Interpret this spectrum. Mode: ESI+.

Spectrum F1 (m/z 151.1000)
110.0717;100 C5H8N3+, 151.0981;89 precursor, 128.0195;68, 134.0713;66 C7H8N3+, 89.0599;58, 109.0761;53 C6H9N2+, 124.0872;42 C6H10N3+, 110.0841;24, 100.0245;23, 110.0606;21, 111.0668;19 C4H7N4+, 105.0034;17, 69.0452;15 C3H5N2+, 88.0044;15, 83.0608;15 C4H7N2+, 93.0446;13 C5H5N2+, 109.1013;13, 133.0764;13, 91.0546;13, 87.0046;12, 67.0546;11 C5H7+, 82.0188;10, 111.9118;9, 61.0911;8
ID: Ion formula C7H11N4+; adduct and structure open. tR 7.2 min.

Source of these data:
Sample origin: Homo sapiens
Mass spectrometer: Q Exactive
Time: 12:00 h
Material: saliva
Extract: 80% methanol
Data set: SEED - Saliva Dataset
